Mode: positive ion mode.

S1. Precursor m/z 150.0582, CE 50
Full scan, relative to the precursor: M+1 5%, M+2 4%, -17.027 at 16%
    (56.0494,999) (C3H6N+)
    (61.0106,722) (C2H5S+)
    (74.0236,84) (C2H4NO2+)
    (74.0600,56) (C3H8NO+)
    (87.0264,128) (C4H7S+)
    (100.0215,26)
    (102.0550,134) (C4H8NO2+)
    (104.0527,294) (C4H10NS+)
    (133.0318,233) (C5H9O2S+)
    (147.1319,29)
Assignment: Neutral formula C5H11NO2S ([M+H]+); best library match Methionine, SMILES CSCCC(N)C(=O)O. Class: Organic acids and derivatives > Carboxylic acids and derivatives. RT 3.1 min.

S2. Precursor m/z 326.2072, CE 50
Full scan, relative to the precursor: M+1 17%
    (70.0650,999) (C4H8N+)
    (86.0962,52) (C5H12N+)
    (98.0602,33)
    (116.0707,36)
    (183.1489,81) (C10H19N2O+)
    (229.1548,144) (C11H21N2O3+)
Assignment: Likely formula C16H27N3O4 ([M+H]+, ion C16H28N3O4+). RT 3.1 min.
Chance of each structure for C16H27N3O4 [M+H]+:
  Pro-Ile-Pro, CCC(C)C(NC(=O)C1CCCN1)C(=O)N1CCCC1C(=O)O, p=16%
  Ile-Pro-Pro, CCC(C)C(N)C(=O)N1CCCC1C(=O)N1CCCC1C(=O)O, p=8%
  Pro-Leu-Pro, CC(C)CC(NC(=O)C1CCCN1)C(=O)N1CCCC1C(=O)O, p=7%
  something else, p=69%

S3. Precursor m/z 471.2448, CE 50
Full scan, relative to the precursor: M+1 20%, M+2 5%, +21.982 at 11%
    (55.0542,102) (C4H7+)
    (56.0496,24)
    (69.0700,33)
    (70.0651,124) (C4H8N+)
    (72.0807,999) (C4H10N+)
    (84.0443,237) (C4H6NO+)
    (86.0963,282) (C5H12N+)
    (102.0548,58) (C4H8NO2+)
    (129.0659,33)
    (130.0500,67) (C5H8NO3+)
    (148.0604,160) (C5H10NO4+)
    (155.0818,25)
    (183.1487,22)
    (197.1292,60) (C10H17N2O2+)
    (247.1290,32)
Assignment: Composition C21H35N4O8+; not identified further. RT 3.1 min.

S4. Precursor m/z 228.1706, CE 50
    (69.0700,23)
    (70.0651,999) (C4H8N+)
    (72.0807,60) (C4H10N+)
    (82.0652,26)
    (84.0806,76) (C5H10N+)
    (86.0965,58) (C5H12N+)
    (99.0918,47) (C5H11N2+)
    (112.0757,28)
    (115.0863,20)
    (127.0866,80) (C6H11N2O+)
    (138.1280,29)
    (182.0965,33)
    (183.1127,22)
    (183.1492,40) (C10H19N2O+)
    (211.1440,97) (C11H19N2O2+)
Assignment: Composition C11H22N3O2+; not identified further. RT 3.1 min.
Chance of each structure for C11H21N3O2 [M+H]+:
  CC(C)CC1NC(=O)C(CCCN)NC1=O (in silico), p=7%
  3-(4-aminobutyl)-6-propan-2-ylpiperazine-2,5-dione, CC(C)C1NC(=O)C(CCCCN)NC1=O (in silico), p=4%
  something else, p=89%

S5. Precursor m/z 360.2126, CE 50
    (70.0650,999) (C4H8N+)
    (72.0808,70) (C4H10N+)
    (84.0442,50) (C4H6NO+)
    (86.0964,220) (C5H12N+)
    (98.0597,42) (C5H8NO+)
    (116.0707,22)
    (120.0809,33)
    (183.1484,37)
    (215.1397,21)
    (217.1334,29)
    (263.1391,116) (C14H19N2O3+)
Assignment: Likely formula C16H29N3O6 ([M+H]+, ion C16H30N3O6+). RT 3.1 min.

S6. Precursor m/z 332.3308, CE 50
    (56.0495,23)
    (58.0651,390) (C3H8N+)
    (60.0444,34)
    (69.0700,32)
    (72.0808,46) (C4H10N+)
    (74.0599,83)
    (86.0964,280) (C5H12N+)
    (91.0542,999) (C7H7+)
    (101.0709,36)
    (128.1065,22)
    (142.1229,31)
    (173.1283,93)
    (187.1441,127)
    (240.2688,238) (C16H34N+)
    (332.3310,386) (precursor)
Assignment: Benzyl-dimethyl-tetradecylammonium, CCCCCCCCCCCCCC[N+](C)(C)Cc1ccccc1 or a close isomer (C23H42N, [M]+). RT 3.1 min.
Chance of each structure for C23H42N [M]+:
  Benzyl-dimethyl-tetradecylammonium, CCCCCCCCCCCCCC[N+](C)(C)Cc1ccccc1, p=91%
  something else, p=9%

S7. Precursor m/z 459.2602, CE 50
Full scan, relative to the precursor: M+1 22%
    (70.0650,999) (C4H8N+)
    (72.0807,154) (C4H10N+)
    (86.0966,47) (C5H12N+)
    (98.0601,66) (C5H8NO+)
    (126.0546,26)
    (169.1334,70) (C9H17N2O+)
    (197.1289,23)
    (263.1393,133) (C14H19N2O3+)
    (360.1928,79)
Assignment: Likely formula C24H34N4O5 ([M+H]+, ion C24H35N4O5+). RT 3.1 min.
Chance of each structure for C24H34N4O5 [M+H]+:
  CC(C)C(N)C(=O)N1CCCC1C(=O)N1CCCC1C(=O)NC(Cc1ccccc1)C(=O)O (in silico), p=22%
  something else, p=78%

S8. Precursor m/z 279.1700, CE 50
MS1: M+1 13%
    (69.0698,105) (C5H9+)
    (70.0651,60) (C4H8N+)
    (86.0964,999) (C5H12N+)
    (103.0541,41)
    (120.0807,649) (C8H10N+)
    (166.0864,34) (C9H12NO2+)
Assignment: H-Leu-Phe-OH, C15H22N2O3, [M+H]+, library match (level 2). SMILES CC(C)CC(N)C(=O)NC(Cc1ccccc1)C(=O)O Stereochemistry is not determined. RT 3.1 min.

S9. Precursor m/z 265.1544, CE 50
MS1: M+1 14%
    (72.0807,85) (C4H10N+)
    (93.0698,22)
    (103.0542,71) (C8H7+)
    (120.0807,999) (C8H10N+)
Assignment: Composition C14H21N2O3+; not identified further. RT 3.1 min.

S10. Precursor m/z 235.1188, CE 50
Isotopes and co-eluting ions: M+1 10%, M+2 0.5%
    (70.0650,356) (C4H8N+)
    (81.0447,29) (C4H5N2+)
    (82.0525,185)
    (83.0603,56) (C4H7N2+)
    (93.0445,40) (C5H5N2+)
    (110.0712,999) (C5H8N3+)
    (121.0396,29) (C6H5N2O+)
    (138.0659,29) (C6H8N3O+)
    (162.1025,110) (C9H12N3+)
    (166.0609,56) (C7H8N3O2+)
    (207.1239,62) (C10H15N4O+)
    (217.1087,45) (C11H13N4O+)
    (235.1189,842) (precursor)
Assignment: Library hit: Cyclo(his-pro); C11H14N4O2; [M+H]+; O=C1NC(Cc2cnc[nH]2)C(=O)N2CCCC12. Belongs to Organic acids and derivatives / Carboxylic acids and derivatives. RT 3.1 min.

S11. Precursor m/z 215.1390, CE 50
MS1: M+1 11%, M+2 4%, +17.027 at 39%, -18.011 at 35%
    (55.0542,28) (C4H7+)
    (56.0494,69)
    (69.0698,29) (C5H9+)
    (70.0650,999) (C4H8N+)
    (72.0807,127) (C4H10N+)
    (74.0600,113) (C3H8NO+)
    (84.0443,69) (C4H6NO+)
    (85.0396,20)
    (86.0963,75) (C5H12N+)
    (116.0705,112) (C5H10NO2+)
    (132.0658,36)
    (141.1023,28)
    (169.1330,43) (C9H17N2O+)
    (215.1386,47) (precursor)
Assignment: Level 3: C10H18N2O3 | [M+H]+ | H-Pro-Val-OH or isomer | CC(C)C(NC(=O)C1CCCN1)C(=O)O. RT 3.1 min.

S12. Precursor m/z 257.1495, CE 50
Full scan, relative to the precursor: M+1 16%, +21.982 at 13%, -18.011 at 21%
    (55.0544,55) (C4H7+)
    (70.0650,480) (C4H8N+)
    (82.0649,58) (C5H8N+)
    (84.9177,46)
    (98.0600,999) (C5H8NO+)
    (98.0965,782) (C6H12N+)
    (110.0716,41)
    (112.0759,43) (C6H10NO+)
    (112.1120,99) (C7H14N+)
    (125.8504,38)
    (126.0551,175) (C6H8NO2+)
    (150.1284,92) (C10H16N+)
Assignment: Composition C12H21N2O4+; not identified further. Class: Carboxylic acids and derivatives. RT 3.1 min.
Chance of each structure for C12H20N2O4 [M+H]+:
  CCC(C)C(NC(=O)C1CCCN1C=O)C(=O)O (in silico), p=6%
  CC(C)CC(NC(=O)C1CCCN1C=O)C(=O)O (in silico), p=4%
  something else, p=90%

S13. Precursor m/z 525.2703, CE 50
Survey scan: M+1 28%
    (70.0650,999) (C4H8N+)
    (72.0807,145) (C4H10N+)
    (91.0544,24)
    (136.0756,225) (C8H10NO+)
    (235.1441,29)
    (263.1390,188) (C14H19N2O3+)
Assignment: Composition C28H37N4O6+; not identified further. Class: Carboxylic acids and derivatives. RT 3.1 min.
Chance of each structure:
  CC(C)C(NC(=O)C(N)Cc1ccc(O)cc1)C(=O)N1CCCC1C(=O)NC(Cc1ccccc1)C(=O)O as [M+H]+ (in silico), p=8%
  Prolylyphenylalanine, O=C(O)C(Cc1ccccc1)NC(=O)C1CCCN1 as [2M+H]+, p=4%
  something else, p=88%

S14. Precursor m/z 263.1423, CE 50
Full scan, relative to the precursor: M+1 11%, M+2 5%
    (56.0494,532) (C3H6N+)
    (61.0106,356) (C2H5S+)
    (69.0698,26)
    (70.0651,999) (C4H8N+)
    (74.0600,28)
    (86.0964,200) (C5H12N+)
    (104.0528,397) (C4H10NS+)
    (116.0705,58) (C5H10NO2+)
    (120.0808,129) (C8H10N+)
    (132.1022,33)
    (136.0757,25)
    (172.1164,24)
    (215.1387,33)
Assignment: Composition C11H23N2O3S+; not identified further. Class: Carboxylic acids and derivatives. RT 3.1 min.

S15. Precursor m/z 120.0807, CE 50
    (42.0337,16)
    (56.0494,194) (C3H6N+)
    (57.0335,12)
    (74.0600,188)
    (77.0385,30) (C6H5+)
    (84.0440,17)
    (91.0540,46) (C7H7+)
    (93.0699,84) (C7H9+)
    (95.0489,11)
    (102.0550,45)
    (103.0541,490) (C8H7+)
    (105.0446,12)
    (118.0650,18)
    (120.0806,999) (precursor)
Assignment: Composition C8H10N+; not identified further. Possibly formed in the source. RT 3.1 min.

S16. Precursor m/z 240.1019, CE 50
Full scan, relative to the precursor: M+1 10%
    (95.1089,15)
    (115.9515,12)
    (157.0646,36) (C11H9O+)
    (172.9117,14)
    (196.1122,48) (C14H14N+)
    (212.0700,37) (C13H10NO2+)
    (212.1073,60) (C14H14NO+)
    (240.1018,999) (precursor)
Assignment: Best ion formula, uncertain: C15H14NO2+. RT 3.1 min.

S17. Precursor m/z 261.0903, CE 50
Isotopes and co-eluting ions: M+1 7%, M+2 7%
    (56.0494,502)
    (61.0105,219)
    (68.0497,40)
    (70.0649,130)
    (84.0443,999) (C4H6NO+)
    (86.0965,102) (C5H12N+)
    (102.0552,42) (C4H8NO2+)
    (104.0526,295) (C4H10NS+)
    (107.0495,72)
    (120.0808,92) (C8H10N+)
    (130.0500,87) (C5H8NO3+)
    (133.0315,260) (C5H9O2S+)
    (136.0757,51)
    (141.0658,49)
    (150.0579,307) (C5H12NO2S+)
    (167.0813,311) (C8H11N2O2+)
    (197.0919,61) (C9H13N2O3+)
    (213.0873,127) (C9H13N2O4+)
Assignment: Tentative: PyroGlu-Met (C10H16N2O4S, [M+H]+), CSCCC(NC(=O)C1CCC(=O)N1)C(=O)O, or a close isomer. RT 3.1 min.

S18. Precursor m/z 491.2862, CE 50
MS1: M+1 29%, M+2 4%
    (70.0650,999) (C4H8N+)
    (72.0807,67) (C4H10N+)
    (91.0544,24)
    (119.0498,23)
    (136.0757,230) (C8H10NO+)
    (229.1547,252) (C11H21N2O3+)
    (235.1434,28)
Assignment: Composition C25H39N4O6+; not identified further. RT 3.1 min.

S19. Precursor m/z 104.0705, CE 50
    (42.0338,27)
    (44.0494,31)
    (45.0334,333) (C2H5O+)
    (56.0494,97) (C3H6N+)
    (58.0649,93) (C3H8N+)
    (59.0729,41)
    (60.0807,999) (C3H10N+)
    (61.0106,90)
Assignment: Likely formula C4H9NO2 ([M+H]+, ion C4H10NO2+). RT 3.1 min.
Chance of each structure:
  3-aminoisobutanoic acid, CC(CN)C(=O)O as [M+H]+, p=10%
  carboxy(trimethyl)azanium, C[N+](C)(C)C(=O)O as [M]+, p=6%
  gamma-Aminobutyric acid, NCCCC(=O)O as [M+H]+, p=4%
  something else, p=80%

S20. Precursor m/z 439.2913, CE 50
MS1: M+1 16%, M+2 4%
    (69.0700,20)
    (70.0650,999) (C4H8N+)
    (86.0963,172) (C5H12N+)
    (98.0599,101) (C5H8NO+)
    (126.0550,27)
    (183.1490,64) (C10H19N2O+)
    (211.1447,31)
    (229.1546,176) (C11H21N2O3+)
    (326.2076,114) (C16H28N3O4+)
Assignment: Likely formula C22H38N4O5 ([M+H]+, ion C22H39N4O5+). Class: Polypeptides. RT 3.1 min.
Chance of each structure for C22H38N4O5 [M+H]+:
  CC(C)CC(N)C(=O)N1CCCC1C(=O)N1CCCC1C(=O)NC(CC(C)C)C(=O)O, p=4%
  CCC(C)C(NC(=O)C1CCCN1C(=O)C1CCCN1C(=O)C(N)CC(C)C)C(=O)O (in silico), p=4%
  CCC(C)C(N)C(=O)N1CCCC1C(=O)N1CCCC1C(=O)NC(C(=O)O)C(C)CC (in silico), p=3%
  CCC(C)C(N)C(=O)N1CCCC1C(=O)N1CCCC1C(=O)NC(CC(C)C)C(=O)O (in silico), p=3%
  something else, p=86%

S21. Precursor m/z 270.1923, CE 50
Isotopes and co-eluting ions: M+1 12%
    (60.0556,55)
    (70.0651,110) (C4H8N+)
    (85.0393,56) (C3H5N2O+)
    (86.0963,156) (C5H12N+)
    (98.0600,507) (C5H8NO+)
    (110.0716,179) (C5H8N3+)
    (111.0751,134)
    (113.1071,98) (C6H13N2+)
    (138.1277,92) (C9H16N+)
    (141.1023,110) (C7H13N2O+)
    (149.0903,64)
    (166.1226,89) (C10H16NO+)
    (183.1492,554) (C10H19N2O+)
    (194.1118,66)
    (211.1441,999) (C11H19N2O2+)
    (222.1065,87)
    (253.1660,108) (C12H21N4O2+)
    (270.1922,369) (precursor)
Assignment: Likely formula C12H23N5O2 ([M+H]+, ion C12H24N5O2+). RT 3.1 min.
Chance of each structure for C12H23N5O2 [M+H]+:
  cyclo(L-Leu-Arg), CC(C)CC1NC(=O)C(CCCNC(=N)N)NC1=O, p=44%
  CCC(C)C1NC(=O)C(CCCNC(=N)N)NC1=O (in silico), p=7%
  something else, p=49%

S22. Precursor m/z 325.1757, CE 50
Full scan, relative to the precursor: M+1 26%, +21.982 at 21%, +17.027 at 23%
    (69.0334,211) (C4H5O+)
    (70.0650,999) (C4H8N+)
    (86.0966,120) (C5H12N+)
    (97.0284,882) (C5H5O2+)
    (110.0712,123)
    (120.0813,104) (C8H10N+)
    (122.0961,94) (C8H12N+)
    (125.0834,54)
    (138.0916,188) (C8H12NO+)
    (166.0862,956) (C9H12NO2+)
    (180.0781,46)
    (228.1221,53) (C11H18NO4+)
    (279.1718,53)
    (312.3212,51)
    (325.1768,234) (precursor)
Assignment: Likely formula C16H24N2O5 ([M+H]+, ion C16H25N2O5+). RT 3.1 min.

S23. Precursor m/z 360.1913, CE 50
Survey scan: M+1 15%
    (69.0699,21)
    (70.0650,999) (C4H8N+)
    (72.0807,65) (C4H10N+)
    (84.0443,32)
    (86.0964,199) (C5H12N+)
    (98.0600,31)
    (120.0809,31)
    (183.1487,30)
    (217.1337,23)
    (263.1393,114) (C14H19N2O3+)
Assignment: Composition C19H26N3O4+; not identified further. Class: Polypeptides. RT 3.1 min.

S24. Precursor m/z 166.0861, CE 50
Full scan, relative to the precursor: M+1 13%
    (79.0543,24) (C6H7+)
    (93.0698,25) (C7H9+)
    (103.0543,148) (C8H7+)
    (107.0492,29) (C7H7O+)
    (110.0714,57)
    (120.0807,999) (C8H10N+)
Assignment: Neutral formula C9H11NO2 ([M+H]+); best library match Phenylalanine, SMILES c1cccc(CC(N)C(=O)O)c1. Possibly an in-source product of S22. RT 3.1 min.

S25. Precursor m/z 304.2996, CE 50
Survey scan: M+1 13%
    (58.0650,369) (C3H8N+)
    (91.0542,999) (C7H7+)
    (98.0603,27)
    (120.0806,27)
    (212.2371,229) (C14H30N+)
    (217.1357,28)
    (245.1274,59)
    (304.3000,327) (precursor)
Assignment: Composition C21H38N+; not identified further. Class: Benzene and substituted derivatives. RT 3.1 min.

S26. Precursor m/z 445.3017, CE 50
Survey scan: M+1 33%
    (55.0542,46) (C4H7+)
    (70.0653,29)
    (72.0807,499) (C4H10N+)
    (86.0964,999) (C5H12N+)
    (120.0657,33)
    (185.1661,24)
    (199.1809,194) (C11H23N2O+)
    (219.1343,51) (C9H19N2O4+)
    (227.1756,89) (C12H23N2O2+)
Assignment: Likely formula C21H40N4O6 ([M+H]+, ion C21H41N4O6+). RT 3.1 min.

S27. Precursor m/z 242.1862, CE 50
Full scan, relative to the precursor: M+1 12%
    (67.0541,52) (C5H7+)
    (69.0698,123) (C5H9+)
    (73.0396,54) (C2H5N2O+)
    (84.0807,552) (C5H10N+)
    (85.0396,286) (C3H5N2O+)
    (86.0964,388) (C5H12N+)
    (96.0807,93) (C6H10N+)
    (112.0757,192) (C6H10NO+)
    (113.0346,91) (C4H5N2O2+)
    (113.1073,267) (C6H13N2+)
    (129.1022,60) (C6H13N2O+)
    (141.1022,436) (C7H13N2O+)
    (152.1432,147) (C10H18N+)
    (169.0977,42) (C8H13N2O2+)
    (170.1053,36)
    (197.1648,276) (C11H21N2O+)
    (225.1597,999) (C12H21N2O2+)
    (242.1863,226) (precursor)
Assignment: Likely formula C12H23N3O2 ([M+H]+, ion C12H24N3O2+). RT 3.1 min.
Chance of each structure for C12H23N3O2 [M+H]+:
  3-(4-aminobutyl)-6-(2-methylpropyl)piperazine-2,5-dione, CC(C)CC1NC(=O)C(CCCCN)NC1=O, p=34%
  3-(4-aminobutyl)-6-[(2S)-butan-2-yl]piperazine-2,5-dione, CCC(C)C1NC(=O)C(CCCCN)NC1=O (in silico), p=12%
  something else, p=54%

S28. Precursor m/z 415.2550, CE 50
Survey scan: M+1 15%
    (55.0543,35)
    (56.0494,35)
    (70.0650,999) (C4H8N+)
    (72.0806,348) (C4H10N+)
    (74.0598,113) (C3H8NO+)
    (127.0871,25)
    (153.1034,25)
    (155.0812,39)
    (169.1335,159) (C9H17N2O+)
    (171.1123,161) (C8H15N2O2+)
    (197.1293,66) (C10H17N2O2+)
    (199.1074,108) (C9H15N2O3+)
    (217.1538,25)
    (298.1781,23)
    (314.2097,39)
Assignment: Likely formula C19H34N4O6 ([M+H]+, ion C19H35N4O6+). Class: Polypeptides. RT 3.1 min.
Chance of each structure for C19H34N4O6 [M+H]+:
  CC(C)C(NC(=O)C(NC(=O)C1CCCN1C(=O)C(N)C(C)O)C(C)C)C(=O)O (in silico), p=21%
  something else, p=79%

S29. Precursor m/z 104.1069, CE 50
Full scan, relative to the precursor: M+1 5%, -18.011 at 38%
    (42.0337,9)
    (44.0494,8) (C2H6N+)
    (45.0334,73) (C2H5O+)
    (45.0572,5)
    (56.0494,21)
    (58.0649,23) (C3H8N+ dimethyliminium)
    (59.0729,11)
    (60.0807,223) (C3H10N+ protonated trimethylamine)
    (61.0105,25)
    (104.1069,999) (precursor)
Assignment: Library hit: Choline; C5H14NO; [M]+; C[N+](C)(C)CCO. Belongs to Organonitrogen compounds. RT 3.1 min.

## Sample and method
Organism: Escherichia coli
Instrument: Thermo Orbitrap Exploris 240
Run details: strain: clinical isolate; time: 0 h; material: culture supernatant; dose: 4x MIC
Dataset: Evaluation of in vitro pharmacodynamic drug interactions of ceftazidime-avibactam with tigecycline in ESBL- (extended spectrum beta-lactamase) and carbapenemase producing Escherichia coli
